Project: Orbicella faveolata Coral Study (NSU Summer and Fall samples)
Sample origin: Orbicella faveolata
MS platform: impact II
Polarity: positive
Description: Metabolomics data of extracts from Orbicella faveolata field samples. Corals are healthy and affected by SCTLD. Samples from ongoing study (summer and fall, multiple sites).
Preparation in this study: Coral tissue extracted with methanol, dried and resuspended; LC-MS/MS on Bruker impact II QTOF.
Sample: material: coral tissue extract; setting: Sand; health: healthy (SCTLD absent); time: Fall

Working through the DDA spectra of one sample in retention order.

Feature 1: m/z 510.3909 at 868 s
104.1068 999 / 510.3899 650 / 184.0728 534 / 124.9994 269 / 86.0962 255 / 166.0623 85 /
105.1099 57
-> LPC O-18:0, C26H56NO6P, [M+H]+ (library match).
Assigned peaks: m/z 86.0962 C5H12N+; m/z 104.1068 C5H14NO+; m/z 124.9994 C2H6O4P+; m/z 166.0623 C5H13NO3P+; m/z 184.0728 C5H15NO4P+; m/z 510.3899 C26H57NO6P+ (precursor)

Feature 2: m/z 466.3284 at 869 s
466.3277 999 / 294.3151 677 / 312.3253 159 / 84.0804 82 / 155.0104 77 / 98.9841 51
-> Lipid LPE O-18:1 (C23H48NO6P, [M+H]+), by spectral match.
Assigned peaks: m/z 84.0804 C5H10N+; m/z 98.9841 H4O4P+; m/z 155.0104 C3H8O5P+; m/z 294.3151 C20H40N+ (loss of C3H9O6P); m/z 312.3253 C20H42NO+ (loss of C3H7O5P); m/z 466.3277 C23H49NO6P+ (precursor)

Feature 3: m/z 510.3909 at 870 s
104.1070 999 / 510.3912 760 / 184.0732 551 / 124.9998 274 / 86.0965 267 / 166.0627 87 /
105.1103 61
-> [M+H]+ of LPC O-18:0, C26H56NO6P; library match, given at the level the spectrum supports.
Assigned peaks: m/z 86.0965 C5H12N+; m/z 104.1070 C5H14NO+; m/z 124.9998 C2H6O4P+; m/z 166.0627 C5H13NO3P+; m/z 184.0732 C5H15NO4P+; m/z 510.3912 C26H57NO6P+ (precursor)

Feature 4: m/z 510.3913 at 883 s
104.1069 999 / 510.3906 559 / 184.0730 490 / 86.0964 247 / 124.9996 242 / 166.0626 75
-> Lipid LPC O-18:0 (C26H56NO6P, [M+H]+), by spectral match. Class: ether lysophosphatidylcholine.
Assigned peaks: m/z 86.0964 C5H12N+; m/z 104.1069 C5H14NO+; m/z 124.9996 C2H6O4P+; m/z 166.0626 C5H13NO3P+; m/z 184.0730 C5H15NO4P+; m/z 510.3906 C26H57NO6P+ (precursor)

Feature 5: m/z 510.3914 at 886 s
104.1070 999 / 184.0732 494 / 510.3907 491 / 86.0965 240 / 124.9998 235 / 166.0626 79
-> [M+H]+ of LPC O-18:0, C26H56NO6P; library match, given at the level the spectrum supports.
Assigned peaks: m/z 86.0965 C5H12N+; m/z 104.1070 C5H14NO+; m/z 124.9998 C2H6O4P+; m/z 166.0626 C5H13NO3P+; m/z 184.0732 C5H15NO4P+; m/z 510.3907 C26H57NO6P+ (precursor)

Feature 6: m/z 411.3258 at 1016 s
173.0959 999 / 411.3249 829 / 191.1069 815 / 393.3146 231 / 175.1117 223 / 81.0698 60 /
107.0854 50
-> Ion formula C28H43O2+; adduct and structure open. Likely class: Steroids and steroid derivatives. Confidence 1.00.
Assigned peaks: m/z 81.0698 C6H9+; m/z 107.0854 C8H11+; m/z 173.0959 C12H13O+; m/z 175.1117 C12H15O+; m/z 191.1069 C12H15O2+; m/z 393.3146 C28H41O+ (loss of H2O); m/z 411.3249 C28H43O2+ (precursor)

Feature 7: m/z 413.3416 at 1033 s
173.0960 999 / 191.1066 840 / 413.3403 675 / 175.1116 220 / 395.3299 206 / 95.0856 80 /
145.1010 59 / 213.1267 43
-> C28H45O2+; most likely C28H44O2 as [M+H]+. No structure assigned. Likely class: Steroids and steroid derivatives. Confidence 0.98.
Candidates for C28H44O2 [M+H]+, with the chance of each: 0.20 CC(C)C(C)CCC(C)C1CCC2C3=C(CCC21C)C1(C)CCC(O)CC1=CC3=O (in silico); 0.80 something else
Assigned peaks: m/z 95.0856 C7H11+; m/z 145.1010 C11H13+; m/z 173.0960 C12H13O+; m/z 175.1116 C12H15O+; m/z 191.1066 C12H15O2+; m/z 213.1267 C15H17O+; m/z 395.3299 C28H43O+ (loss of H2O); m/z 413.3403 C28H45O2+ (precursor)

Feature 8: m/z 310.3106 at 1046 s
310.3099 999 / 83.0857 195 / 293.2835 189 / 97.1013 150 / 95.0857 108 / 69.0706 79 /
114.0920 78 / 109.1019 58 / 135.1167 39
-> Ion formula C20H40NO+; adduct and structure open. Confidence 1.00.
Assigned peaks: m/z 69.0706 C5H9+; m/z 83.0857 C6H11+; m/z 95.0857 C7H11+; m/z 97.1013 C7H13+; m/z 109.1019 C8H13+; m/z 114.0920 C6H12NO+ (loss of C14H28); m/z 135.1167 C10H15+ (loss of C10H25NO); m/z 293.2835 C20H37O+ (loss of NH3); m/z 310.3099 C20H40NO+ (precursor)

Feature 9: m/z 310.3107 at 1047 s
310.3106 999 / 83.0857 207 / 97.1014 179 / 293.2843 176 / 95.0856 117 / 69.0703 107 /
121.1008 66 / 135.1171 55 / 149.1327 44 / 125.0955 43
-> Ion formula C20H40NO+; adduct and structure open. Confidence 1.00.
Assigned peaks: m/z 69.0703 C5H9+; m/z 83.0857 C6H11+; m/z 95.0856 C7H11+; m/z 97.1014 C7H13+; m/z 121.1008 C9H13+ (loss of C11H27NO); m/z 125.0955 C8H13O+ (loss of C12H27N); m/z 135.1171 C10H15+ (loss of C10H25NO); m/z 149.1327 C11H17+ (loss of C9H23NO); m/z 293.2843 C20H37O+ (loss of NH3); m/z 310.3106 C20H40NO+ (precursor)

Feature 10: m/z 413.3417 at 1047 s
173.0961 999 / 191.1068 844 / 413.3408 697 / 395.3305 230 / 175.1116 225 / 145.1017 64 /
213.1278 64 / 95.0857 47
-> C28H45O2+; most likely C28H44O2 as [M+H]+. No structure assigned. Likely class: Steroids and steroid derivatives. Confidence 0.98.
Candidates for C28H44O2 [M+H]+, with the chance of each: 0.20 CC(C)C(C)CCC(C)C1CCC2C3=C(CCC21C)C1(C)CCC(O)CC1=CC3=O (in silico); 0.80 something else
Assigned peaks: m/z 95.0857 C7H11+; m/z 145.1017 C11H13+; m/z 173.0961 C12H13O+; m/z 175.1116 C12H15O+; m/z 191.1068 C12H15O2+; m/z 213.1278 C15H17O+; m/z 395.3305 C28H43O+ (loss of H2O); m/z 413.3408 C28H45O2+ (precursor)

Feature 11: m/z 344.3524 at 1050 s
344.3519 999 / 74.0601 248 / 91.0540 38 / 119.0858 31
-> Ion formula C21H46NO2+; adduct and structure open. Confidence 0.98.
Assigned peaks: m/z 74.0601 C3H8NO+; m/z 344.3519 C21H46NO2+ (precursor)

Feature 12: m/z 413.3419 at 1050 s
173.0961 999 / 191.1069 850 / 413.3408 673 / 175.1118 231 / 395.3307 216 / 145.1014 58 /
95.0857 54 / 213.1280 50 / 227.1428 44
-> C28H45O2+; most likely C28H44O2 as [M+H]+. No structure assigned. Likely class: Steroids and steroid derivatives. Confidence 0.98.
Candidates for C28H44O2 [M+H]+, with the chance of each: 0.20 CC(C)C(C)CCC(C)C1CCC2C3=C(CCC21C)C1(C)CCC(O)CC1=CC3=O (in silico); 0.80 something else
Assigned peaks: m/z 95.0857 C7H11+; m/z 145.1014 C11H13+; m/z 173.0961 C12H13O+; m/z 175.1118 C12H15O+; m/z 191.1069 C12H15O2+; m/z 213.1280 C15H17O+; m/z 227.1428 C16H19O+ (loss of C12H26O); m/z 395.3307 C28H43O+ (loss of H2O); m/z 413.3408 C28H45O2+ (precursor)

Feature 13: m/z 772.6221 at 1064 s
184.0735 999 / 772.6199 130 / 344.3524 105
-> C44H87NO7P+; most likely C44H86NO7P as [M+H]+. No structure assigned. Likely class: Glycerophospholipids. Confidence 0.96.
Assigned peaks: m/z 184.0735 C5H15NO4P+; m/z 344.3524 C21H46NO2+; m/z 772.6199 C44H87NO7P+ (precursor)

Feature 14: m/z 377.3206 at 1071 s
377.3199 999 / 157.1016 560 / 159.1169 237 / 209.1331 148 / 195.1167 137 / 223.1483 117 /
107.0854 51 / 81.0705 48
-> Ion formula C28H41+; adduct and structure open. Confidence 0.91.
Candidates, with the chance of each: 0.14 Cc1c2c(cc3c1CCC1(C)C3CCC1C(C)C=CC(C)C(C)C)CCC=C2 as [M+H]+; 0.05 Cc1c2c(cc3c1CCC1(C)C3CCC1C(C)C=CC(C)C(C)C)CC(O)CC2 as [M+H-H2O]+; 0.04 Cc1c2c(cc3c1CCC1(C)C(C(C)CCC(C)C(C)C)CC(O)C31O)CCCC2 as [M+H-2H2O]+; 0.77 something else
Assigned peaks: m/z 81.0705 C6H9+; m/z 107.0854 C8H11+; m/z 157.1016 C12H13+; m/z 159.1169 C12H15+; m/z 195.1167 C15H15+ (loss of C13H26); m/z 209.1331 C16H17+ (loss of C12H24); m/z 223.1483 C17H19+ (loss of C11H22); m/z 377.3199 C28H41+ (precursor)

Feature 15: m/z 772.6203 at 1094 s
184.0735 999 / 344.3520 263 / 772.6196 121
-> [M+H]+ of PC O-36:2, C44H86NO7P. Confidence 0.96.
Assigned peaks: m/z 184.0735 C5H15NO4P+; m/z 344.3520 C21H46NO2+; m/z 772.6196 C44H87NO7P+ (precursor)

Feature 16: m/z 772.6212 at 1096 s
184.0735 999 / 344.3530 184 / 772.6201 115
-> C44H87NO7P+; most likely C44H86NO7P as [M+H]+. No structure assigned. Likely class: Glycerophospholipids. Confidence 0.94.
Assigned peaks: m/z 184.0735 C5H15NO4P+; m/z 344.3530 C21H46NO2+; m/z 772.6201 C44H87NO7P+ (precursor)

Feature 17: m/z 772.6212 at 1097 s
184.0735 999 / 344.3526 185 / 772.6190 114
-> C44H87NO7P+; most likely C44H86NO7P as [M+H]+. No structure assigned. Likely class: Glycerophospholipids. Confidence 0.94.
Assigned peaks: m/z 184.0735 C5H15NO4P+; m/z 344.3526 C21H46NO2+; m/z 772.6190 C44H87NO7P+ (precursor)

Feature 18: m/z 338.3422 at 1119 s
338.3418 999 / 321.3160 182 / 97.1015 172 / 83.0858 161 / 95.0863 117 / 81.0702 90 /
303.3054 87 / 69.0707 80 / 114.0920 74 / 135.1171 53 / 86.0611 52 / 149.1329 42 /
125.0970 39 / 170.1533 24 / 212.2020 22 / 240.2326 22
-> C22H43NO, [M+H]+: FA 22:1 amide or an isomer (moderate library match). Class: fatty acid amide.
Assigned peaks: m/z 69.0707 C5H9+; m/z 81.0702 C6H9+; m/z 83.0858 C6H11+; m/z 95.0863 C7H11+; m/z 97.1015 C7H13+; m/z 114.0920 C6H12NO+; m/z 135.1171 C10H15+; m/z 149.1329 C11H17+ (loss of C11H27NO); m/z 303.3054 C22H39+ (loss of H2O + NH3); m/z 321.3160 C22H41O+ (loss of NH3); m/z 338.3418 C22H44NO+ (precursor)

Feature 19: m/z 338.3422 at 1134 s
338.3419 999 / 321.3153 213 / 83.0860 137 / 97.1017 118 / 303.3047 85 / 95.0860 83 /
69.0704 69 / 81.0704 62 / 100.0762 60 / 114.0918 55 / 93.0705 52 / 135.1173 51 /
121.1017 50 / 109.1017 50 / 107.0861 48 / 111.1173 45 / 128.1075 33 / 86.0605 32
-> [M+H]+ of FA 22:1 amide, C22H43NO; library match, given at the level the spectrum supports. Double-bond position and branching are not determined. (fatty acid amide).
Assigned peaks: m/z 69.0704 C5H9+; m/z 81.0704 C6H9+; m/z 83.0860 C6H11+; m/z 86.0605 C4H8NO+; m/z 93.0705 C7H9+; m/z 95.0860 C7H11+; m/z 97.1017 C7H13+; m/z 100.0762 C5H10NO+; m/z 107.0861 C8H11+; m/z 109.1017 C8H13+; m/z 111.1173 C8H15+; m/z 114.0918 C6H12NO+; m/z 121.1017 C9H13+; m/z 128.1075 C7H14NO+; m/z 135.1173 C10H15+; m/z 303.3047 C22H39+ (loss of H2O + NH3); m/z 321.3153 C22H41O+ (loss of NH3); m/z 338.3419 C22H44NO+ (precursor)

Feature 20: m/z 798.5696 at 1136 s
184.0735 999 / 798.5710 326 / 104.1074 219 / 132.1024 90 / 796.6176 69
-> [M+H]+ of PC 36:4;O, C44H80NO9P. Confidence 0.94.
Assigned peaks: m/z 104.1074 C5H14NO+; m/z 132.1024 C6H14NO2+; m/z 184.0735 C5H15NO4P+; m/z 798.5710 C44H81NO9P+ (precursor)

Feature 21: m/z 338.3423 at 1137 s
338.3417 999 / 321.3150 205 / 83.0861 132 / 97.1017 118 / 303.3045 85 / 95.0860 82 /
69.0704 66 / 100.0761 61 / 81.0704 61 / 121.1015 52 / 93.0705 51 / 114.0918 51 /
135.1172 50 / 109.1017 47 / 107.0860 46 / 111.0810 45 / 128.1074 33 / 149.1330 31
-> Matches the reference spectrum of FA 22:1 amide: C22H43NO, ion [M+H]+. Belongs to fatty acid amide.
Assigned peaks: m/z 69.0704 C5H9+; m/z 81.0704 C6H9+; m/z 83.0861 C6H11+; m/z 93.0705 C7H9+; m/z 95.0860 C7H11+; m/z 97.1017 C7H13+; m/z 100.0761 C5H10NO+; m/z 107.0860 C8H11+; m/z 109.1017 C8H13+; m/z 111.0810 C7H11O+; m/z 114.0918 C6H12NO+; m/z 121.1015 C9H13+; m/z 128.1074 C7H14NO+; m/z 135.1172 C10H15+; m/z 149.1330 C11H17+ (loss of C11H27NO); m/z 303.3045 C22H39+ (loss of H2O + NH3); m/z 321.3150 C22H41O+ (loss of NH3); m/z 338.3417 C22H44NO+ (precursor)

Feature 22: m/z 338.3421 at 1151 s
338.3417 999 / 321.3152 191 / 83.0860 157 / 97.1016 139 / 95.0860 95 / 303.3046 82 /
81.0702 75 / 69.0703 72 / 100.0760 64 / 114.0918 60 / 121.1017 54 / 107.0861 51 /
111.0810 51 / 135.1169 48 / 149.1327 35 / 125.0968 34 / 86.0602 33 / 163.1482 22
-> C22H43NO, [M+H]+: FA 22:1 amide or an isomer (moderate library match).
Assigned peaks: m/z 69.0703 C5H9+; m/z 81.0702 C6H9+; m/z 83.0860 C6H11+; m/z 86.0602 C4H8NO+; m/z 95.0860 C7H11+; m/z 97.1016 C7H13+; m/z 100.0760 C5H10NO+; m/z 107.0861 C8H11+; m/z 111.0810 C7H11O+; m/z 114.0918 C6H12NO+; m/z 121.1017 C9H13+; m/z 125.0968 C8H13O+; m/z 135.1169 C10H15+; m/z 149.1327 C11H17+ (loss of C11H27NO); m/z 163.1482 C12H19+ (loss of C10H25NO); m/z 303.3046 C22H39+ (loss of H2O + NH3); m/z 321.3152 C22H41O+ (loss of NH3); m/z 338.3417 C22H44NO+ (precursor)

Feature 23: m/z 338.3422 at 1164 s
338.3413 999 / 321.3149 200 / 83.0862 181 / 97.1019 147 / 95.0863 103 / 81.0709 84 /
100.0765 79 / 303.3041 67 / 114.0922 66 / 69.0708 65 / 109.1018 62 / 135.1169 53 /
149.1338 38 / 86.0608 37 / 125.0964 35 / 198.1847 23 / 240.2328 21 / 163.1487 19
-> [M+H]+ of C22H43NO. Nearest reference: FA 22:1 amide; the fit is partial.
Assigned peaks: m/z 69.0708 C5H9+; m/z 81.0709 C6H9+; m/z 83.0862 C6H11+; m/z 95.0863 C7H11+; m/z 97.1019 C7H13+; m/z 100.0765 C5H10NO+; m/z 109.1018 C8H13+; m/z 114.0922 C6H12NO+; m/z 135.1169 C10H15+; m/z 303.3041 C22H39+ (loss of H2O + NH3); m/z 321.3149 C22H41O+ (loss of NH3); m/z 338.3413 C22H44NO+ (precursor)

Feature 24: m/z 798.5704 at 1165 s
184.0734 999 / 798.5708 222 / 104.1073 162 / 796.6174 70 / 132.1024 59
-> [M+H]+ of PC 36:4;O, C44H80NO9P. Confidence 0.96.
Assigned peaks: m/z 104.1073 C5H14NO+; m/z 132.1024 C6H14NO2+; m/z 184.0734 C5H15NO4P+; m/z 798.5708 C44H81NO9P+ (precursor)

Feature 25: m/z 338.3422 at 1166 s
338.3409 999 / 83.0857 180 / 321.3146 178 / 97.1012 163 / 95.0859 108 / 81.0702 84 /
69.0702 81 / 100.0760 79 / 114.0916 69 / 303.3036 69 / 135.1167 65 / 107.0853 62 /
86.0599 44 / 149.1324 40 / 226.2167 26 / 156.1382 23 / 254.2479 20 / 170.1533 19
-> Level 3: C22H43NO | [M+H]+ | FA 22:1 amide or isomer. (fatty acid amide).
Assigned peaks: m/z 69.0702 C5H9+; m/z 81.0702 C6H9+; m/z 83.0857 C6H11+; m/z 95.0859 C7H11+; m/z 97.1012 C7H13+; m/z 100.0760 C5H10NO+; m/z 107.0853 C8H11+; m/z 114.0916 C6H12NO+; m/z 135.1167 C10H15+; m/z 149.1324 C11H17+ (loss of C11H27NO); m/z 303.3036 C22H39+ (loss of H2O + NH3); m/z 321.3146 C22H41O+ (loss of NH3); m/z 338.3409 C22H44NO+ (precursor)

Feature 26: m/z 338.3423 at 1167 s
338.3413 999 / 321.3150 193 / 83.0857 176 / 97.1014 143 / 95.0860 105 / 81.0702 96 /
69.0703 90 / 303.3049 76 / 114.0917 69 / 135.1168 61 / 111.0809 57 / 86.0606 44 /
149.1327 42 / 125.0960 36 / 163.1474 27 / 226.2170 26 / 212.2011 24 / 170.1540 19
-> Level 3: C22H43NO | [M+H]+ | FA 22:1 amide or isomer. (fatty acid amide).
Assigned peaks: m/z 69.0703 C5H9+; m/z 81.0702 C6H9+; m/z 83.0857 C6H11+; m/z 86.0606 C4H8NO+; m/z 95.0860 C7H11+; m/z 97.1014 C7H13+; m/z 111.0809 C7H11O+; m/z 114.0917 C6H12NO+; m/z 125.0960 C8H13O+; m/z 135.1168 C10H15+; m/z 149.1327 C11H17+ (loss of C11H27NO); m/z 163.1474 C12H19+ (loss of C10H25NO); m/z 170.1540 C10H20NO+ (loss of C12H24); m/z 212.2011 C13H26NO+ (loss of C9H18); m/z 226.2170 C14H28NO+ (loss of C8H16); m/z 303.3049 C22H39+ (loss of H2O + NH3); m/z 321.3150 C22H41O+ (loss of NH3); m/z 338.3413 C22H44NO+ (precursor)

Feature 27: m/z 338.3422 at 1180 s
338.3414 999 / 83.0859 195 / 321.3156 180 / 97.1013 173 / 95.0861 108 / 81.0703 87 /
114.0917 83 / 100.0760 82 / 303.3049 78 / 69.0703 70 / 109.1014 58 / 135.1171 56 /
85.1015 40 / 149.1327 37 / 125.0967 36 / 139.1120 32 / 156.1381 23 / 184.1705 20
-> Level 3: C22H43NO | [M+H]+ | FA 22:1 amide or isomer. Belongs to fatty acid amide.
Assigned peaks: m/z 69.0703 C5H9+; m/z 81.0703 C6H9+; m/z 83.0859 C6H11+; m/z 85.1015 C6H13+; m/z 95.0861 C7H11+; m/z 97.1013 C7H13+; m/z 100.0760 C5H10NO+; m/z 109.1014 C8H13+; m/z 114.0917 C6H12NO+; m/z 125.0967 C8H13O+; m/z 135.1171 C10H15+; m/z 139.1120 C9H15O+ (loss of C13H29N); m/z 149.1327 C11H17+ (loss of C11H27NO); m/z 156.1381 C9H18NO+ (loss of C13H26); m/z 184.1705 C11H22NO+ (loss of C11H22); m/z 303.3049 C22H39+ (loss of H2O + NH3); m/z 321.3156 C22H41O+ (loss of NH3); m/z 338.3414 C22H44NO+ (precursor)

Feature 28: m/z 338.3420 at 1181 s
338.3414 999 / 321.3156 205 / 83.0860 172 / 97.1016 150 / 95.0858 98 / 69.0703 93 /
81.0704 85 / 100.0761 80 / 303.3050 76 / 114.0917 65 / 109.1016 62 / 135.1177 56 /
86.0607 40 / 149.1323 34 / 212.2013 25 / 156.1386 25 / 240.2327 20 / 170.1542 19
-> C22H43NO, [M+H]+: FA 22:1 amide or an isomer (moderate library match). Double-bond position and branching are not determined. Compound class: fatty acid amide.
Assigned peaks: m/z 69.0703 C5H9+; m/z 81.0704 C6H9+; m/z 83.0860 C6H11+; m/z 95.0858 C7H11+; m/z 97.1016 C7H13+; m/z 100.0761 C5H10NO+; m/z 109.1016 C8H13+; m/z 114.0917 C6H12NO+; m/z 135.1177 C10H15+; m/z 149.1323 C11H17+ (loss of C11H27NO); m/z 303.3050 C22H39+ (loss of H2O + NH3); m/z 321.3156 C22H41O+ (loss of NH3); m/z 338.3414 C22H44NO+ (precursor)

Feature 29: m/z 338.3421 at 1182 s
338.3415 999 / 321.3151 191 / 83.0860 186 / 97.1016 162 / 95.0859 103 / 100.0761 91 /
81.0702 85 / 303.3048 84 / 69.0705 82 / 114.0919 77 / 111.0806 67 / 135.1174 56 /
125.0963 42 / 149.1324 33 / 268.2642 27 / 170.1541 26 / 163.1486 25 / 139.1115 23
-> Tentative: FA 22:1 amide (C22H43NO, [M+H]+). (fatty acid amide).
Assigned peaks: m/z 69.0705 C5H9+; m/z 81.0702 C6H9+; m/z 83.0860 C6H11+; m/z 95.0859 C7H11+; m/z 97.1016 C7H13+; m/z 100.0761 C5H10NO+; m/z 111.0806 C7H11O+; m/z 114.0919 C6H12NO+; m/z 125.0963 C8H13O+; m/z 135.1174 C10H15+; m/z 139.1115 C9H15O+ (loss of C13H29N); m/z 149.1324 C11H17+ (loss of C11H27NO); m/z 163.1486 C12H19+ (loss of C10H25NO); m/z 170.1541 C10H20NO+ (loss of C12H24); m/z 268.2642 C17H34NO+ (loss of C5H10); m/z 303.3048 C22H39+ (loss of H2O + NH3); m/z 321.3151 C22H41O+ (loss of NH3); m/z 338.3415 C22H44NO+ (precursor)
